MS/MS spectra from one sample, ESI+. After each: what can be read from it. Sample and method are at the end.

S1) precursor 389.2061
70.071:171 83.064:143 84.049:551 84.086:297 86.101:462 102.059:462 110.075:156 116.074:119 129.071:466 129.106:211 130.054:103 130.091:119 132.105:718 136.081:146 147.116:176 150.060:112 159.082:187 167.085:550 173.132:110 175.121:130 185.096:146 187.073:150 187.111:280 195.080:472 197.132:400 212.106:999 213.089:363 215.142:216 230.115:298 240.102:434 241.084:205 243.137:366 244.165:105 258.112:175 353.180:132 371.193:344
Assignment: Likely formula C16H28N4O7 ([M+H]+, ion C16H29N4O7+). (p = 0.96). Eluted at 2.5 min.
Chance of each structure for C16H28N4O7 [M+H]+: Gln-Glu-Ile, CCC(C)C(NC(=O)C(CCC(=O)O)NC(=O)C(N)CCC(N)=O)C(=O)O: 0.07 | Gln-Glu-Leu, CC(C)CC(NC(=O)C(CCC(=O)O)NC(=O)C(N)CCC(N)=O)C(=O)O: 0.05 | Glu-Gln-Leu, CC(C)CC(NC(=O)C(CCC(N)=O)NC(=O)C(N)CCC(=O)O)C(=O)O: 0.03 | not listed: 0.85
Fragment ions: 129.071 C10H9+ | 159.082 C11H11O+ | 173.132 C13H17+ | 175.121 C6H15N4O2+ | 187.073 C7H11N2O4+ | 195.080 C9H11N2O3+ loss of C7H18N2O4 | 213.089 C9H13N2O4+ loss of C7H16N2O3 | 215.142 C10H19N2O3+ loss of C6H10N2O4 | 230.115 C9H16N3O4+ loss of C7H13NO3 | 241.084 C10H13N2O5+ loss of C6H16N2O2 | 243.137 C11H19N2O4+ loss of C5H10N2O3 | 244.165 C11H22N3O3+ loss of C5H7NO4 | 371.193 C16H27N4O6+ loss of H2O

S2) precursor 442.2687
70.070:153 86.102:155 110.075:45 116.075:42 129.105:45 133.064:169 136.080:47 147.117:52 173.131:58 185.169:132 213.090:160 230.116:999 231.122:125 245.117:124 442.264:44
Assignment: Likely formula C20H35N5O6 ([M+H]+, ion C20H36N5O6+). (p = 0.91). Eluted at 2.6 min.
Fragment ions: 129.105 C6H13N2O+ | 147.117 C11H15+ | 173.131 C8H17N2O2+ | 213.090 C9H13N2O4+ | 230.116 C9H16N3O4+ | 245.117 C10H17N2O5+ loss of C10H19N3O

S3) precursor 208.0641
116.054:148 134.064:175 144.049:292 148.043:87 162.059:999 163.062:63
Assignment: The ion is C7H14NO4S+. Class: Carboxylic acids and derivatives. (p = 0.92). Eluted at 2.7 min.
Fragment ions: 116.054 C5H10NS+ loss of C2H4O4 | 134.064 C5H12NOS+ loss of C2H2O3 | 144.049 C6H10NOS+ loss of CH2O2 + H2O | 148.043 C5H10NO2S+ loss of C2H4O2 | 162.059 C6H12NO2S+ loss of CH2O2

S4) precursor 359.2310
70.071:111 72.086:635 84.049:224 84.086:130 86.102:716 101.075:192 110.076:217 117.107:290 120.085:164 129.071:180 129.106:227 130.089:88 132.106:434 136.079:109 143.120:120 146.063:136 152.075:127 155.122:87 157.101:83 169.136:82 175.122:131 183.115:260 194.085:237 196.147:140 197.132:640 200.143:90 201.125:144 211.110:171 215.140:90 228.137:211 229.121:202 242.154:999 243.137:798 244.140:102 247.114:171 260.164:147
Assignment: Likely formula C16H30N4O5 ([M+H]+, ion C16H31N4O5+). (p = 0.99). Eluted at 3.1 min.
Chance of each structure for C16H30N4O5 [M+H]+: Val-Gln-Leu, CC(C)CC(NC(=O)C(CCC(N)=O)NC(=O)C(N)C(C)C)C(=O)O: 0.13 | Val-Gln-Ile, CCC(C)C(NC(=O)C(CCC(N)=O)NC(=O)C(N)C(C)C)C(=O)O: 0.06 | not listed: 0.81
Fragment ions: 129.071 C10H9+ | 130.089 C6H12NO2+ | 143.120 C7H15N2O+ | 169.136 C9H17N2O+ loss of C7H14N2O4 | 183.115 C9H15N2O2+ loss of C7H16N2O3 | 196.147 C10H18N3O+ loss of C6H13NO4 | 197.132 C10H17N2O2+ loss of C6H14N2O3 | 201.125 C9H17N2O3+ loss of C7H14N2O2 | 211.110 C10H15N2O3+ loss of C6H16N2O2 | 215.140 C10H19N2O3+ loss of C6H12N2O2 | 228.137 C10H18N3O3+ loss of C6H13NO2 | 229.121 C10H17N2O4+ loss of C6H14N2O | 243.137 C11H19N2O4+ loss of C5H12N2O | 260.164 C11H22N3O4+ loss of C5H9NO

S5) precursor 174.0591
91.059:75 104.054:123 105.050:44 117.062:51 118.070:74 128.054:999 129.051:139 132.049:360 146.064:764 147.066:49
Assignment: Tentative composition C7H12NO2S+. (p = 0.51). Eluted at 3.1 min.
Chance of each structure for C7H13NO3S [M+H-H2O]+: N-acetyl-dl-methionine, CSCCC(NC(C)=O)C(=O)O: 0.21 | not listed: 0.79
Fragment ions: 91.059 C4H11S+ loss of C3HNO2 | 104.054 C4H10NS+ loss of C3H2O2 | 118.070 C5H12NS+ loss of C2O2 | 128.054 C6H10NS+ loss of CH2O2 | 132.049 C5H10NOS+ loss of C2H2O | 146.064 C6H12NOS+ loss of CO

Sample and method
Organism or sample type: Mus musculus
Instrument: impact
Sample: time: day 90 post-infection; method: LC-MS C18 positive ESI, maXis Impact; infection phase: post; treatment: uninfected control; latitude and longitude as deposited: 32.84 N, 117.26 W; material: feces; extract: 50% methanol; health: healthy
Accession: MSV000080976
